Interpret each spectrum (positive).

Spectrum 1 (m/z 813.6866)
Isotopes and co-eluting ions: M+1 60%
86.097 ... 5 = C5H12N+ | 104.107 ... 1 | 125.000 ... 2 | 184.074 ... 100 = C5H15NO4P+ | 185.076 ... 3
Annotation: Fragments are those of a sphingomyelin. Mass fits SM 42:2;O2, C47H93N2O6P, as [M+H]+. RT 333 s. Collision energy 30.

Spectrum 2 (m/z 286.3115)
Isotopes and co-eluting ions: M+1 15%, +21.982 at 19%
164.889 ... 16 | 230.249 ... 91 = C14H32NO+ | 268.264 ... 44 | 286.312 ... 100 = C18H40NO+ (precursor)
Annotation: The ion is C18H40NO+. RT 333 s. Collision energy 30.

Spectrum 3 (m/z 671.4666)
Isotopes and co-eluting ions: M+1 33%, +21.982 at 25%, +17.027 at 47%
71.086 ... 30 = C5H11+ | 79.055 ... 10 = C6H7+ | 81.070 ... 42 = C6H9+ | 83.086 ... 17 = C6H11+ | 85.101 ... 21 = C6H13+ | 93.070 ... 20 = C7H9+ | 95.086 ... 53 = C7H11+ | 97.102 ... 12 = C7H13+ | 107.086 ... 22 = C8H11+ | 109.102 ... 33 = C8H13+
119.086 ... 10 = C9H11+ | 121.102 ... 25 = C9H13+ | 123.117 ... 14 = C9H15+ | 133.102 ... 12 = C10H13+ | 135.117 ... 29 = C10H15+ | 147.118 ... 12 = C11H15+ | 149.133 ... 21 = C11H17+ | 155.011 ... 23 = C3H8O5P+ | 161.133 ... 12 = C12H17+ | 173.133 ... 12 = C13H17+
239.238 ... 11 = C16H31O+ | 243.212 ... 17 = C18H27+ | 261.222 ... 100 = C18H29O+ | 313.275 ... 46 = C19H37O3+ | 317.249 ... 22 = C21H33O2+ | 335.260 ... 20 | 573.489 ... 48 = C37H65O4+ | 574.494 ... 13
Annotation: Ion C37H68O8P+, likely [M+H]+ of C37H67O8P; structure open. Likely class: Glycerophospholipids. RT 333 s. Collision energy 30.

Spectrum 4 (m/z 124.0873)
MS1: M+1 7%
42.034 ... 37 = C2H4N+ | 43.037 ... 1 | 59.049 ... 1 | 83.061 ... 3 = C4H7N2+ | 124.087 ... 100 = C6H10N3+ (precursor)
Annotation: Ion C6H10N3+, likely [M+H]+ of C6H9N3; structure open. RT 333 s. Collision energy 30.
Chance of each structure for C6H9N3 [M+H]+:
  2,4,6-trimethyl-1,3,5-triazine, Cc1nc(C)nc(C)n1: 43%
  3,3'-Iminobispropanenitrile, N#CCCNCCC#N: 10%
  2,5-dimethylpyrimidin-4-amine, Cc1ncc(C)c(N)n1: 3%
  not listed: 44%

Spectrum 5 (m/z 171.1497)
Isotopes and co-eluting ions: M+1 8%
46.065 ... 100 = C2H8N+ | 72.045 ... 65 = C3H6NO+ | 83.086 ... 13 = C6H11+ (piece *C1CCCCC1) | 89.071 ... 89 = C3H9N2O+ | 130.966 ... 17 | 148.978 ... 14 | 171.150 ... 76 = C9H19N2O+ (precursor)
Annotation: C9H18N2O, seen as [M+H]+; assigned to 3-Cyclohexyl-1,1-dimethylurea, CN(C)C(=O)NC1CCCCC1. Likely class: Organic carbonic acids and derivatives. RT 333 s. Collision energy 30.
Chance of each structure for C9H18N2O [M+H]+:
  3-Cyclohexyl-1,1-dimethylurea, CN(C)C(=O)NC1CCCCC1: 90%
  not listed: 10%

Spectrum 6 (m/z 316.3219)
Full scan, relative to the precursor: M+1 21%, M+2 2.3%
57.070 ... 10 = C4H9+ | 70.065 ... 2 | 71.086 ... 7 = C5H11+ | 85.101 ... 6 = C6H13+ | 88.076 ... 9 | 102.092 ... 1 | 106.087 ... 34 | 107.090 ... 1 | 298.311 ... 1 | 316.322 ... 100 = C19H42NO2+ (precursor)
Annotation: The ion is C19H42NO2+. RT 333 s. Collision energy 30.

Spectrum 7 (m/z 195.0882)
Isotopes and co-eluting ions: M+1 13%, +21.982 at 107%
45.034 ... 11 = C2H5O+ | 58.065 ... 15 = C3H8N+ | 67.029 ... 10 = C3H3N2+ | 67.894 ... 5 | 89.060 ... 6 | 92.966 ... 5 | 126.973 ... 6 | 135.044 ... 35 | 152.887 ... 5 | 153.078 ... 100 = C6H9N4O+
Annotation: The ion is C8H11N4O2+. RT 334 s. Collision energy 30.

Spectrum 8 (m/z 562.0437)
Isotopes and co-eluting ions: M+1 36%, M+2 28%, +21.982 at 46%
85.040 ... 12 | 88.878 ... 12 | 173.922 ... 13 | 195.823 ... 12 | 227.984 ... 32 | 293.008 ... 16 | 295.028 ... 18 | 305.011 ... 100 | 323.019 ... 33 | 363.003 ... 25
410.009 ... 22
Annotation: Unknown. RT 334 s. Collision energy 30.

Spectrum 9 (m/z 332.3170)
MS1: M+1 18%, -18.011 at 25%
56.050 ... 16 = C3H6N+ | 57.070 ... 58 = C4H9+ | 58.065 ... 29 = C3H8N+ | 71.086 ... 44 = C5H11+ | 74.060 ... 36 = C3H8NO+ | 85.101 ... 30 = C6H13+ | 118.087 ... 19 = C5H12NO2+ | 122.082 ... 54 = C4H12NO3+ | 276.717 ... 14 | 284.297 ... 27
332.318 ... 100 = C19H42NO3+ (precursor)
Annotation: The ion is C19H42NO3+. Likely class: Organonitrogen compounds. RT 335 s. Collision energy 30.

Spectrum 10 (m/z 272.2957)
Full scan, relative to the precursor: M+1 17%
57.070 ... 31 = C4H9+ | 58.065 ... 1 | 58.073 ... 1 | 62.060 ... 45 = C2H8NO+ | 63.064 ... 1 | 71.086 ... 22 = C5H11+ | 72.089 ... 1 | 85.101 ... 16 = C6H13+ | 230.141 ... 3 | 231.122 ... 2
254.249 ... 2 | 254.285 ... 1 | 272.296 ... 100 = C17H38NO+ (precursor)
Annotation: Ion C17H38NO+, likely [M+H]+ of C17H37NO; structure open. RT 335 s. Collision energy 30.
Chance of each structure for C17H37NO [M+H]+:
  CCCCCCCCCCCCCC(C)NCCO (in silico): 12%
  2-pentadecoxyethanamine, CCCCCCCCCCCCCCCOCCN: 10%
  not listed: 78%

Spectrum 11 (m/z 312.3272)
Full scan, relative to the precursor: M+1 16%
57.070 ... 7 = C4H9+ | 61.958 ... 4 | 71.086 ... 6 = C5H11+ | 202.067 ... 4 | 312.327 ... 100 = C20H42NO+ (precursor)
Annotation: The ion is C20H42NO+. RT 335 s. Collision energy 30.

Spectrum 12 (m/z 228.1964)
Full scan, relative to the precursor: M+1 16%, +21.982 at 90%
55.054 ... 19 = C4H7+ | 57.070 ... 15 = C4H9+ | 67.054 ... 22 = C5H7+ | 69.070 ... 32 = C5H9+ | 81.070 ... 42 = C6H9+ | 83.086 ... 52 = C6H11+ | 93.070 ... 15 = C7H9+ | 95.086 ... 100 = C7H11+ | 97.065 ... 21 = C6H9O+ | 97.102 ... 40 = C7H13+
109.101 ... 63 = C8H13+ | 111.081 ... 15 = C7H11O+ | 111.147 ... 10 | 123.117 ... 16 = C9H15+ | 133.102 ... 16 = C10H13+ | 175.149 ... 32 = C13H19+ | 181.782 ... 12
Annotation: The ion is C13H26NO2+. RT 335 s. Collision energy 30.

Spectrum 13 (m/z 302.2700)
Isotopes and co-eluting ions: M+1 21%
57.070 ... 7 = C4H9+ | 74.060 ... 13 = C3H8NO+ | 88.076 ... 27 = C4H10NO+ | 88.902 ... 4 | 106.086 ... 5 = C4H12NO2+ | 120.066 ... 13 = C4H10NO3+ | 240.270 ... 7 = C16H34N+ | 256.265 ... 58 = C16H34NO+ | 257.268 ... 11 | 284.261 ... 10
302.270 ... 100 = C17H36NO3+ (precursor)
Annotation: Ion C17H36NO3+, likely [M+H]+ of C17H35NO3; structure open. Likely class: Carboxylic acids and derivatives. RT 336 s. Collision energy 30.

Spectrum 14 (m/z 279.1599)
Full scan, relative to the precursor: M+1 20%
54.994 ... 2 | 57.070 ... 10 = C4H9+ | 67.055 ... 7 = C5H7+ | 69.070 ... 3 = C5H9+ | 71.086 ... 2 | 81.070 ... 9 = C6H9+ | 95.086 ... 7 = C7H11+ | 109.101 ... 3 = C8H13+ | 121.102 ... 4 = C9H13+ | 123.117 ... 2 = C9H15+
135.117 ... 2 = C10H15+ | 149.024 ... 100 = C8H5O3+ | 150.027 ... 6 | 201.046 ... 2 | 219.057 ... 19
Annotation: Level 3: C16H22O4 | [M+H]+ | Dibutyl phthalate or isomer | CCCCOC(=O)c1ccccc1C(=O)OCCCC The spectrum does not separate it from Diisobutyl phthalate (CC(C)COC(=O)c1ccccc1C(=O)OCC(C)C). (Benzenoids / Benzene and substituted derivatives). RT 337 s. Collision energy 30.

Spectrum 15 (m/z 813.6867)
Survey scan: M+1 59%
86.097 ... 6 = C5H12N+ | 125.000 ... 3 | 184.074 ... 100 = C5H15NO4P+ | 185.077 ... 3
Annotation: Lipid SM 42:2;O2 (C47H93N2O6P, [M+H]+); chains and positions are not fixed. RT 337 s. Collision energy 30.

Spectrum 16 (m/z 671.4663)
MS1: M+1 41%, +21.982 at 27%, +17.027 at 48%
71.086 ... 26 = C5H11+ | 81.070 ... 58 = C6H9+ | 83.086 ... 28 = C6H11+ | 85.102 ... 21 = C6H13+ | 93.070 ... 20 = C7H9+ | 95.086 ... 63 = C7H11+ | 97.101 ... 18 = C7H13+ | 107.086 ... 26 = C8H11+ | 109.101 ... 38 = C8H13+ | 121.101 ... 30 = C9H13+
123.117 ... 19 = C9H15+ | 131.086 ... 14 = C10H11+ | 133.102 ... 20 = C10H13+ | 135.117 ... 35 = C10H15+ | 147.117 ... 21 = C11H15+ | 149.133 ... 19 = C11H17+ | 155.011 ... 29 = C3H8O5P+ | 159.118 ... 14 = C12H15+ | 161.133 ... 17 = C12H17+ | 173.133 ... 15 = C13H17+
239.238 ... 13 = C16H31O+ | 243.212 ... 20 = C18H27+ | 261.222 ... 100 = C18H29O+ | 313.275 ... 51 = C19H37O3+ | 317.249 ... 28 = C21H33O2+ | 335.260 ... 19 | 573.488 ... 43 = C37H65O4+ | 574.492 ... 15
Annotation: Ion C37H68O8P+, likely [M+H]+ of C37H67O8P; structure open. RT 337 s. Collision energy 30.

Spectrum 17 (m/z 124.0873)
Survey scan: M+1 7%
42.034 ... 39 = C2H4N+ | 43.037 ... 1 | 59.049 ... 1 | 83.061 ... 3 = C4H7N2+ | 124.087 ... 100 = C6H10N3+ (precursor)
Annotation: Ion C6H10N3+, likely [M+H]+ of C6H9N3; structure open. RT 337 s. Collision energy 30.
Chance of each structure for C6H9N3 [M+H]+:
  2,4,6-trimethyl-1,3,5-triazine, Cc1nc(C)nc(C)n1: 43%
  3,3'-Iminobispropanenitrile, N#CCCNCCC#N: 10%
  2,5-dimethylpyrimidin-4-amine, Cc1ncc(C)c(N)n1: 3%
  not listed: 44%

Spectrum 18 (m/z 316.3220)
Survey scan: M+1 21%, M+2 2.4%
57.070 ... 5 = C4H9+ | 70.065 ... 2 | 71.086 ... 4 = C5H11+ | 85.101 ... 2 = C6H13+ | 88.076 ... 8 | 106.087 ... 26 | 107.090 ... 1 | 298.311 ... 1 = C19H40NO+ | 316.322 ... 100 = C19H42NO2+ (precursor)
Annotation: The ion is C19H42NO2+. RT 337 s. Collision energy 30.

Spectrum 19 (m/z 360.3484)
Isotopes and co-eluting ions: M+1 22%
57.070 ... 3 = C4H9+ | 71.086 ... 3 = C5H11+ | 85.101 ... 2 = C6H13+ | 88.076 ... 21 = C4H10NO+ | 102.091 ... 3 = C5H12NO+ | 114.072 ... 3 | 123.117 ... 3 = C9H15+ | 150.113 ... 11 = C6H16NO3+ | 246.972 ... 2 | 298.312 ... 28 = C19H40NO+
299.317 ... 4 | 342.344 ... 2 | 360.349 ... 100 = C21H46NO3+ (precursor)
Annotation: Ion C21H46NO3+, likely [M+H]+ of C21H45NO3; structure open. RT 338 s. Collision energy 30.
Chance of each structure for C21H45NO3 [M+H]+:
  CCCCCCCCCCCCCCCN(CCO)CCOCCO (in silico): 21%
  not listed: 79%

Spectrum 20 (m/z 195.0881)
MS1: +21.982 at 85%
45.034 ... 14 = C2H5O+ | 55.976 ... 6 | 58.065 ... 10 = C3H8N+ | 66.982 ... 6 | 67.029 ... 13 = C3H3N2+ | 89.060 ... 8 | 92.967 ... 5 | 113.941 ... 6 | 126.974 ... 6 | 135.045 ... 38
153.078 ... 100 = C6H9N4O+ | 182.026 ... 5 | 183.844 ... 6
Annotation: The ion is C8H11N4O2+. RT 338 s. Collision energy 30.

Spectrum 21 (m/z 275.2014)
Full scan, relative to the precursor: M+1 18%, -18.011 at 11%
81.070 ... 21 = C6H9+ | 95.086 ... 20 = C7H11+ | 105.070 ... 24 = C8H9+ | 119.086 ... 31 = C9H11+ | 133.102 ... 30 = C10H13+ | 146.193 ... 18 | 147.118 ... 77 = C11H15+ | 159.117 ... 19 = C12H15+ | 181.115 ... 18 | 235.064 ... 18
275.201 ... 100 = C18H27O2+ (precursor)
Annotation: The ion is C18H27O2+. RT 338 s. Collision energy 30.

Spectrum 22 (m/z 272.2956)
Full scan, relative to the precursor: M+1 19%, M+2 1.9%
57.070 ... 18 = C4H9+ | 62.060 ... 39 = C2H8NO+ | 63.064 ... 1 | 71.086 ... 13 = C5H11+ | 85.101 ... 9 = C6H13+ | 230.141 ... 1 | 254.285 ... 1 | 272.296 ... 100 = C17H38NO+ (precursor)
Annotation: Ion C17H38NO+, likely [M+H]+ of C17H37NO; structure open. RT 339 s. Collision energy 30.
Chance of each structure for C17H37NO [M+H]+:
  CCCCCCCCCCCCCC(C)NCCO (in silico): 12%
  2-pentadecoxyethanamine, CCCCCCCCCCCCCCCOCCN: 10%
  not listed: 78%

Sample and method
Instrument: Thermo Orbitrap Exploris 120
Study design: Psychrophilic and thermophilic bacterial isolates from raw cow milk were re-inoculated into sterilized milk to profile their metabolites. The study asks how the two groups differ in metabolic signatures relevant to milk spoilage and safety. Each isolate has one run per ion mode.
Treatment: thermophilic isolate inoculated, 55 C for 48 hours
Group: thermophile
Strain: isolate BR2
Material: sterilized milk culture
Method: positive ion mode
Study: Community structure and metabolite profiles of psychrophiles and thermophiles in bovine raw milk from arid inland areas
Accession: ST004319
